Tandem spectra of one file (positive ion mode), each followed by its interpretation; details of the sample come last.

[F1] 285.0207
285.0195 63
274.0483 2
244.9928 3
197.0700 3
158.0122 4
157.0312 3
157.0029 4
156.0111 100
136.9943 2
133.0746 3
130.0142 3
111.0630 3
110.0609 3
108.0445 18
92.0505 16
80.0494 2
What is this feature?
Neutral formula C10H9ClN4O2S ([M+H]+); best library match Sulfachloropyridazine, SMILES Clc1ccc(NS(=O)(=O)c2ccc(N)cc2)nn1. Isomers are not excluded. RT 2.8 min.
Peaks:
  285.0195 = C10H10ClN4O2S+ (precursor)
  156.0111 = C6H6NO2S+ (*S(=O)(=O)c1ccc(N)cc1)
  110.0609 = C6H8NO+
  108.0445 = C6H6NO+

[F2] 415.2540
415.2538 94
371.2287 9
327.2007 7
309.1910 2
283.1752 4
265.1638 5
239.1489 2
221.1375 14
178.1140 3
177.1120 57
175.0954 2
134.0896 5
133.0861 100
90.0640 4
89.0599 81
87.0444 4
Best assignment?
Putatively Nonaethylene glycol (C18H38O10, [M+H]+): O(CCOCCOCCO)CCOCCOCCOCCOCCOCCO Stereochemistry is not determined. RT 2.6 min.
Peaks:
  415.2538 = C18H39O10+ (precursor)
  371.2287 = C16H35O9+
  327.2007 = C14H31O8+ (*OCCOCCOCCOCCOCCOCCOCCO)
  309.1910 = C14H29O7+ (*CCOCCOCCOCCOCCOCCOCCO)
  283.1752 = C12H27O7+ (*OCCOCCOCCOCCOCCOCCO)
  265.1638 = C12H25O6+ (*CCOCCOCCOCCOCCOCCO)
  239.1489 = C10H23O6+ (*OCCOCCOCCOCCOCCO)
  221.1375 = C10H21O5+ (*CCOCCOCCOCCOCCO)
  177.1120 = C8H17O4+ (*CCOCCOCCOCCO)
  175.0954 = C8H15O4+
  89.0599 = C4H9O2+ (*CCOCCO)
  87.0444 = C4H7O2+

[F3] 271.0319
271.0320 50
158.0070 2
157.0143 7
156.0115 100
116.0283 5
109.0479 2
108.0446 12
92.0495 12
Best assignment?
[M+H]+ of sulfamethizole (C9H10N4O2S2); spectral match. Cc1nnc(NS(=O)(=O)c2ccc(N)cc2)s1 Isomers are not excluded. RT 2.6 min.
Peaks:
  271.0320 = C9H11N4O2S2+ (precursor)
  156.0115 = C6H6NO2S+ (*S(=O)(=O)c1ccc(N)cc1)
  116.0283 = C3H6N3S+
  108.0446 = C6H6NO+
  92.0495 = C6H6N+ (*c1ccc(N)cc1)

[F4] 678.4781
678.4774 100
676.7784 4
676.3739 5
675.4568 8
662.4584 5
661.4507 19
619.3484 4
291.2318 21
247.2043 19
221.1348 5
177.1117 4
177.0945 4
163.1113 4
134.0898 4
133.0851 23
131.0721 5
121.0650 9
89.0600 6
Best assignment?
The ion is C35H68NO11+. Estimated probability 0.99. RT 6.4 min.
Peaks:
  678.4774 = C35H68NO11+ (precursor)
  661.4507 = C35H65O11+
  291.2318 = C19H31O2+
  247.2043 = C17H27O+
  177.1117 = C8H17O4+
  163.1113 = C11H15O+
  121.0650 = C8H9O+
  89.0600 = C4H9O2+

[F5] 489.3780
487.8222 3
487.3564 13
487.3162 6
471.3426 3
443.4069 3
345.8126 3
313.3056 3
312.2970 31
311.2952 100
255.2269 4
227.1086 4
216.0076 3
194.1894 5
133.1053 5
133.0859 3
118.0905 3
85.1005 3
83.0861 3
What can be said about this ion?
C27H53O7+; most likely C27H52O7 as [M+H]+. No structure assigned. Estimated probability 0.94. RT 8.5 min.
Peaks:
  311.2952 = C20H39O2+
Possible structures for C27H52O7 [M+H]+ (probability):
  CCCCCCCCCCCCCCCCCC(=O)OCCOCCOCCOCCC(=O)O, p=0.23
  CCCCCCCCCCCCCCCCCC(=O)OCCOCCOCCOCC(=O)OC, p=0.04
  none of these, p=0.73

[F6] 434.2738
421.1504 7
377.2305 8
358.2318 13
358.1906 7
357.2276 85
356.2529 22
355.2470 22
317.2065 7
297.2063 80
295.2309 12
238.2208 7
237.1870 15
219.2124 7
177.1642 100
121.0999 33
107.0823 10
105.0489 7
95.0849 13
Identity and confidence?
C21H40NO8+; most likely C21H36O8 as [M+NH4]+. No structure assigned. Estimated probability 0.94. RT 5.7 min.
Peaks:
  357.2276 = C19H33O6+
  355.2470 = C20H35O5+
  297.2063 = C17H29O4+
  177.1642 = C13H21+
  121.0999 = C9H13+
  95.0849 = C7H11+
Possible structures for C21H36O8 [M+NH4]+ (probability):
  [7-acetyloxy-4,4-bis(3-acetyloxypropyl)heptyl] acetate, CC(=O)OCCCC(CCCOC(C)=O)(CCCOC(C)=O)CCCOC(C)=O, p=0.07
  [(2S,3S,4R)-2,3,4-triacetyloxytridecyl] acetate, CCCCCCCCCC(OC(C)=O)C(OC(C)=O)C(COC(C)=O)OC(C)=O, p=0.05
  none of these, p=0.88

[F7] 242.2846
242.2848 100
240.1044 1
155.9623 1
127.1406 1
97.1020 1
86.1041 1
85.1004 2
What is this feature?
The ion is C16H36N+. Likely class: Organonitrogen compounds. Estimated probability 1.00. RT 7.0 min.
Peaks:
  242.2848 = C16H36N+ (precursor)
  97.1020 = C7H13+
  85.1004 = C6H13+

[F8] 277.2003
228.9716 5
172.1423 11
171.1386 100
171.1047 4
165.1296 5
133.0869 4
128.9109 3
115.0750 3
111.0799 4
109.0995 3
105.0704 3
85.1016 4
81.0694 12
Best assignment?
C14H29O5+; most likely C14H28O5 as [M+H]+. No structure assigned. Estimated probability 0.94. RT 4.8 min.
Peaks:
  171.1386 = C10H19O2+
  111.0799 = C7H11O+
  85.1016 = C6H13+
  81.0694 = C6H9+
Possible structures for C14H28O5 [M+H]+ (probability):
  2-[2-(2-hydroxyethoxy)ethoxy]ethyl octanoate, CCCCCCCC(=O)OCCOCCOCCO, p=0.46
  2-[2-(2-hydroxyethoxy)ethoxy]ethyl 2-ethylhexanoate, CCCCC(CC)C(=O)OCCOCCOCCO, p=0.03
  none of these, p=0.51

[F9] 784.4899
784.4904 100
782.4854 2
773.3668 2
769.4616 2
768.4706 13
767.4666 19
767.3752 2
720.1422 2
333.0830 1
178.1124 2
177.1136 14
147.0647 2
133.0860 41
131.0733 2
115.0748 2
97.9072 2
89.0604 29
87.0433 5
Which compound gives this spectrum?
The ion is C34H74NO18+. Estimated probability 0.93. RT 3.2 min.
Peaks:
  767.4666 = C34H71O18+
  177.1136 = C11H15NO+•
  147.0647 = C6H11O4+
  89.0604 = C4H9O2+
  87.0433 = C4H7O2+

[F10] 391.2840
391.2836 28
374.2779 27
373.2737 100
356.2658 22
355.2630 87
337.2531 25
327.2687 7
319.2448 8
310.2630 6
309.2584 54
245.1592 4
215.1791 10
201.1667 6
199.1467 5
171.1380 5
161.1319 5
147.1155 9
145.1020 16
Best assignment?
[M+H]+ of C24H38O4. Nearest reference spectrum 12-Ketolithocholic acid, CC(CCC(=O)O)C1CCC2C3CCC4CC(O)CCC4(C)C3CC(=O)C12C; the fit is partial, so an isomer is as likely. RT 5.1 min.
Peaks:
  391.2836 = C24H39O4+ (precursor)
  373.2737 = C24H37O3+
  355.2630 = C24H35O2+
  337.2531 = C24H33O+
  327.2687 = C23H35O+
  309.2584 = C23H33+
  215.1791 = C16H23+
  199.1467 = C15H19+
  161.1319 = C12H17+

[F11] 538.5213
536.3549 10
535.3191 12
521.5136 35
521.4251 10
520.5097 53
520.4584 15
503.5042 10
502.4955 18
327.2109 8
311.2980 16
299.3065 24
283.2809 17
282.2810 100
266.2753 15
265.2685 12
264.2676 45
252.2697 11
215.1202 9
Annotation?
Head-group and chain ions give ceramide: Cer 18:1;O2/16:0, C34H67NO3, [M+H]+. RT 9.9 min.
Peaks:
  520.5097 = C34H66NO2+
  502.4955 = C34H64NO+
  264.2676 = C18H34N+
  252.2697 = C17H34N+

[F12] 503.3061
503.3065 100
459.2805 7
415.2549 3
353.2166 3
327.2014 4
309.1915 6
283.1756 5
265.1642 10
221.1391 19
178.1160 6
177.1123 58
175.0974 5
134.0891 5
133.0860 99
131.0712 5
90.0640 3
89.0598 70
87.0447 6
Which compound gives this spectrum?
Neutral formula C22H46O12 ([M+H]+); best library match undecaethylene glycol, SMILES OCCOCCOCCOCCOCCOCCOCCOCCOCCOCCOCCO. RT 2.9 min.
Peaks:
  503.3065 = C22H47O12+ (precursor)
  459.2805 = C20H43O11+
  327.2014 = C14H31O8+ (*OCCOCCOCCOCCOCCOCCOCCO)
  283.1756 = C12H27O7+ (*OCCOCCOCCOCCOCCOCCO)
  265.1642 = C12H25O6+ (*CCOCCOCCOCCOCCOCCO)
  221.1391 = C10H21O5+ (*CCOCCOCCOCCOCCO)
  177.1123 = C8H17O4+ (*CCOCCOCCOCCO)
  89.0598 = C4H9O2+ (*CCOCCO)
  87.0447 = C4H7O2+

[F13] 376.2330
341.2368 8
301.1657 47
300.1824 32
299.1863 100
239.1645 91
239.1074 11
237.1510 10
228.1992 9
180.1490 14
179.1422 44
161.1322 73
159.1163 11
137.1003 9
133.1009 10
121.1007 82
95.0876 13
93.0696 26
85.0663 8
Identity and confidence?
C18H34NO7+; most likely C18H30O7 as [M+NH4]+. No structure assigned. Estimated probability 0.95. RT 4.7 min.
Peaks:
  301.1657 = C15H25O6+
  299.1863 = C16H27O5+
  239.1645 = C14H23O3+
  179.1422 = C12H19O+
  161.1322 = C12H17+
  159.1163 = C12H15+
  121.1007 = C9H13+
  93.0696 = C7H9+

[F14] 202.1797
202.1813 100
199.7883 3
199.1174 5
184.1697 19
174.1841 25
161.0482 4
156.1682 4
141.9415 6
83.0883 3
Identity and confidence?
C11H24NO2+; most likely C11H23NO2 as [M+H]+. No structure assigned. Estimated probability 0.94. RT 4.4 min.
Peaks:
  202.1813 = C11H24NO2+ (precursor)
  184.1697 = C11H22NO+
  174.1841 = C10H24NO+
Possible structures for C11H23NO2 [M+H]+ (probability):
  11-aminoundecanoicacid, NCCCCCCCCCCC(=O)O, p=0.36
  none of these, p=0.64

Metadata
Organism or sample type: Homo sapiens
Acquired on: maXis
Study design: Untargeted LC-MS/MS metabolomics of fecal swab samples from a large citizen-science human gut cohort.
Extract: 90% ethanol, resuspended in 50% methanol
Material: feces
Clinical group: unhealthy (not otherwise specified)
Title: AmericanGut3K dataset
Repository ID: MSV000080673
